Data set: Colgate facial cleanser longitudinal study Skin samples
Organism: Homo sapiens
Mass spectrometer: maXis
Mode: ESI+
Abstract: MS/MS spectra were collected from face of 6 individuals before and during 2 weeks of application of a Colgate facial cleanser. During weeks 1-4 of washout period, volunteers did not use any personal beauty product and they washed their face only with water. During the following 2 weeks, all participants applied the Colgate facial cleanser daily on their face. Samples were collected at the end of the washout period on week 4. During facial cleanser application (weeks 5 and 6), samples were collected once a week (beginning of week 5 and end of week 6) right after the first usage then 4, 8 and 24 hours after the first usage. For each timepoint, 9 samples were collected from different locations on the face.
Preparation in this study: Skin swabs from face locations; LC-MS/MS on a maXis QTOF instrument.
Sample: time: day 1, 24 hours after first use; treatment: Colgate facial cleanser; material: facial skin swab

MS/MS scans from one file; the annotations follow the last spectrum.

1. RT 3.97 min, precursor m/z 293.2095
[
Mz:275.199, abundance:9999, ann:C18H27O2+
Mz:293.214, abundance:3584, ann:C18H29O3+ precursor
Mz:179.135, abundance:1456
Mz:277.177, abundance:1443
Mz:257.186, abundance:1373
Mz:125.096, abundance:1113, ann:C8H13O+
Mz:109.100, abundance:1099, ann:C8H13+
Mz:143.110, abundance:1071
Mz:163.110, abundance:1016
Mz:183.134, abundance:975
Mz:107.086, abundance:961, ann:C8H11+
Mz:119.085, abundance:920, ann:C9H11+
Mz:248.214, abundance:920
Mz:251.114, abundance:920
Mz:259.209, abundance:920
Mz:148.121, abundance:879
Mz:189.118, abundance:879
Mz:211.177, abundance:865
]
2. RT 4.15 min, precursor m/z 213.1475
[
Mz:195.137, abundance:9999, ann:C12H19O2+
Mz:91.053, abundance:2798, ann:C7H7+
Mz:149.133, abundance:2649, ann:C11H17+
Mz:107.085, abundance:2369, ann:C8H11+
Mz:177.125, abundance:2369
Mz:159.117, abundance:1567, ann:C12H15+
Mz:133.100, abundance:1231, ann:C10H13+
Mz:196.140, abundance:1208
Mz:93.070, abundance:1103, ann:C7H9+
Mz:115.076, abundance:952, ann:C6H11O2+
Mz:119.086, abundance:952, ann:C9H11+
Mz:110.074, abundance:940
Mz:171.172, abundance:720
Mz:121.067, abundance:685
Mz:167.156, abundance:685
Mz:136.113, abundance:674
Mz:99.045, abundance:627, ann:C5H7O2+
Mz:79.053, abundance:615
]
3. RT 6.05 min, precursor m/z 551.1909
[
Mz:149.058, abundance:9999, ann:C9H9O2+
Mz:193.084, abundance:4631, ann:C11H13O3+
Mz:341.095, abundance:1803
Mz:105.033, abundance:1174, ann:C7H5O+
Mz:133.085, abundance:887, ann:C6H13O3+
Mz:194.085, abundance:820
Mz:385.125, abundance:799
Mz:150.065, abundance:629
Mz:342.115, abundance:505
Mz:211.170, abundance:449
Mz:177.112, abundance:442, ann:C8H17O4+
Mz:531.391, abundance:406
Mz:207.141, abundance:346
Mz:213.164, abundance:334
Mz:143.107, abundance:326
Mz:146.096, abundance:310
Mz:166.090, abundance:310
Mz:531.346, abundance:274
]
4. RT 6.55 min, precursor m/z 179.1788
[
Mz:179.178, abundance:9999, ann:C13H23+ precursor
Mz:109.100, abundance:3034, ann:C8H13+
Mz:95.085, abundance:2519, ann:C7H11+
Mz:97.099, abundance:2062
Mz:123.116, abundance:1634, ann:C9H15+
Mz:97.065, abundance:1060
Mz:124.117, abundance:869
Mz:98.105, abundance:589
Mz:138.132, abundance:191
]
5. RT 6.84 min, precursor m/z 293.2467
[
Mz:293.247, abundance:9999, ann:C19H33O2+ precursor
Mz:95.085, abundance:3081, ann:C7H11+
Mz:261.219, abundance:2666, ann:C18H29O+
Mz:109.101, abundance:2483, ann:C8H13+
Mz:209.155, abundance:1405
Mz:237.183, abundance:1393, ann:C15H25O2+
Mz:123.114, abundance:1387
Mz:243.212, abundance:1349, ann:C18H27+
Mz:81.070, abundance:1134, ann:C6H9+
Mz:137.130, abundance:914
Mz:179.140, abundance:844
Mz:129.091, abundance:825, ann:C7H13O2+
Mz:167.143, abundance:737, ann:C11H19O+
Mz:177.165, abundance:718, ann:C13H21+
Mz:151.111, abundance:624, ann:C10H15O+
Mz:145.108, abundance:580
Mz:238.184, abundance:580
Mz:125.101, abundance:517
]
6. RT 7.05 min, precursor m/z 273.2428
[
Mz:211.206, abundance:9999, ann:C14H27O+
Mz:212.207, abundance:1483
Mz:95.083, abundance:1201
Mz:193.195, abundance:978, ann:C14H25+
Mz:127.148, abundance:729, ann:C9H19+
Mz:255.231, abundance:637, ann:C16H31O2+
Mz:111.112, abundance:574
Mz:123.117, abundance:438, ann:C9H15+
Mz:137.131, abundance:413
Mz:114.137, abundance:350
Mz:187.117, abundance:287
Mz:151.143, abundance:209
Mz:230.222, abundance:204
Mz:229.216, abundance:199
Mz:213.156, abundance:190
Mz:256.245, abundance:131
]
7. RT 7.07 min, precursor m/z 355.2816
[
Mz:355.281, abundance:9999, ann:C21H39O4+ precursor
Mz:263.235, abundance:3303, ann:C18H31O+
Mz:245.224, abundance:2207, ann:C18H29+
Mz:179.180, abundance:1018, ann:C13H23+
Mz:264.240, abundance:877
Mz:123.117, abundance:618, ann:C9H15+
Mz:337.273, abundance:601, ann:C21H37O3+
Mz:353.306, abundance:480
Mz:246.230, abundance:441
Mz:97.099, abundance:422
Mz:137.130, abundance:397
Mz:353.263, abundance:397
Mz:119.086, abundance:334, ann:C9H11+
Mz:161.133, abundance:331, ann:C12H17+
Mz:111.083, abundance:312
Mz:141.130, abundance:298
Mz:111.119, abundance:284
Mz:99.076, abundance:270
]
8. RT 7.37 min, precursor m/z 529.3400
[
Mz:449.383, abundance:9999, ann:C25H53O6+
Mz:450.385, abundance:2517
Mz:239.146, abundance:1410, ann:C14H23OS+
Mz:133.085, abundance:680, ann:C6H13O3+
Mz:451.389, abundance:531
Mz:89.060, abundance:511, ann:C4H9O2+
Mz:177.112, abundance:469, ann:C8H17O4+
Mz:211.241, abundance:223
Mz:299.302, abundance:200
Mz:233.113, abundance:191
Mz:313.214, abundance:177
Mz:319.222, abundance:177
Mz:309.239, abundance:158
Mz:527.377, abundance:146
Mz:187.143, abundance:139
Mz:527.325, abundance:139
Mz:467.390, abundance:132
Mz:413.268, abundance:129
]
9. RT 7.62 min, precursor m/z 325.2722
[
Mz:279.231, abundance:9999, ann:C18H31O2+
Mz:325.272, abundance:8671, ann:C20H37O3+ precursor
Mz:233.226, abundance:4189, ann:C17H29+
Mz:261.219, abundance:3650, ann:C18H29O+
Mz:121.101, abundance:1876, ann:C9H13+
Mz:323.251, abundance:1631
Mz:109.103, abundance:1534
Mz:99.080, abundance:1097, ann:C6H11O+
Mz:95.084, abundance:895
Mz:135.117, abundance:842, ann:C10H15+
Mz:167.102, abundance:837
Mz:167.144, abundance:818, ann:C11H19O+
Mz:137.132, abundance:803, ann:C10H17+
Mz:107.083, abundance:760
Mz:243.206, abundance:741
Mz:97.102, abundance:736, ann:C7H13+
Mz:297.238, abundance:716
Mz:277.210, abundance:664
]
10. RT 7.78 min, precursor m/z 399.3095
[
Mz:97.065, abundance:9999, ann:C6H9O+
Mz:381.333, abundance:4384
Mz:143.069, abundance:2920, ann:C7H11O3+
Mz:296.292, abundance:2824
Mz:115.075, abundance:2612, ann:C6H11O2+
Mz:397.334, abundance:2154
Mz:267.272, abundance:1889
Mz:239.232, abundance:1306
Mz:365.341, abundance:1114
Mz:383.346, abundance:1093
Mz:268.277, abundance:1030
Mz:116.076, abundance:1008
Mz:125.061, abundance:892, ann:C7H9O2+
Mz:189.155, abundance:775
Mz:95.086, abundance:764, ann:C7H11+
Mz:269.198, abundance:690
Mz:184.066, abundance:658
Mz:185.131, abundance:658, ann:C14H17+
]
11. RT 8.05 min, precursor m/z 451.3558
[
Mz:451.353, abundance:9999, ann:C31H47O2+ precursor
Mz:177.164, abundance:4345, ann:C13H21+
Mz:189.164, abundance:4296, ann:C14H21+
Mz:201.164, abundance:4233, ann:C15H21+
Mz:203.179, abundance:3059, ann:C15H23+
Mz:187.148, abundance:2978, ann:C14H19+
Mz:392.337, abundance:2668
Mz:391.339, abundance:2342
Mz:123.117, abundance:1207, ann:C9H15+
Mz:215.175, abundance:1175
Mz:188.144, abundance:1128
Mz:193.122, abundance:1120, ann:C12H17O2+
Mz:173.132, abundance:1033, ann:C13H17+
Mz:311.293, abundance:1025, ann:C20H39O2+
Mz:241.187, abundance:961
Mz:131.086, abundance:937, ann:C10H11+
Mz:190.171, abundance:906
Mz:205.197, abundance:906
]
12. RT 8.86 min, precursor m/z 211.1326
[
Mz:211.134, abundance:9999, ann:C12H19O3+ precursor
Mz:193.123, abundance:4533, ann:C12H17O2+
Mz:99.043, abundance:2563, ann:C5H7O2+
Mz:175.121, abundance:2132
Mz:96.087, abundance:1577
Mz:125.065, abundance:1398
Mz:101.056, abundance:1165
Mz:85.064, abundance:1003, ann:C5H9O+
Mz:153.090, abundance:932, ann:C9H13O2+
Mz:169.121, abundance:896, ann:C10H17O2+
Mz:194.127, abundance:788
Mz:113.050, abundance:341
]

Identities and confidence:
1 (293.2095): Composition C18H29O3+; not identified further. Confidence 0.92.
2 (213.1475): Composition C12H21O3+; not identified further. Confidence 1.00.
3 (551.1909): Likely formula C30H30O10 ([M+H]+, ion C30H31O10+). Class: Benzene and substituted derivatives. Confidence 0.93.
Possible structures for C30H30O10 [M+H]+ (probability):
O=C(OCCOCCOC(=O)c1ccccc1C(=O)OCCOCCOC(=O)c1ccccc1)c1ccccc1 (in silico), p=22%
none of these, p=78%
4 (179.1788): Composition C13H23+; not identified further.
5 (293.2467): Composition C19H33O2+; not identified further.
6 (273.2428): Likely formula C16H32O3 ([M+H]+, ion C16H33O3+). Class: Organooxygen compounds.
Possible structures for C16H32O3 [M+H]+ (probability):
1-(2-hydroxyethoxy)tetradecan-3-one, CCCCCCCCCCCC(=O)CCOCCO, p=17%
2-hydroxyethyl tetradecanoate, CCCCCCCCCCCCCC(=O)OCCO, p=3%
none of these, p=80%
7 (355.2816): Composition C21H39O4+; not identified further. Confidence 1.00.
8 (529.3400): Likely formula C25H52O9S ([M+H]+, ion C25H53O9S+). Class: Organic sulfuric acids and derivatives.
Possible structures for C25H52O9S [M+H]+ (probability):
CCCCCCCCCCCCCCCOCCOCCOCCOCCOCCOS(=O)(=O)O, p=46%
none of these, p=54%
9 (325.2722): Likely formula C20H36O3 ([M+H]+, ion C20H37O3+). Class: Fatty Acyls.
10 (399.3095): Composition C23H43O5+; not identified further.
11 (451.3558): Composition C31H47O2+; not identified further. Confidence 0.97.
12 (211.1326): Composition C12H19O3+; not identified further.
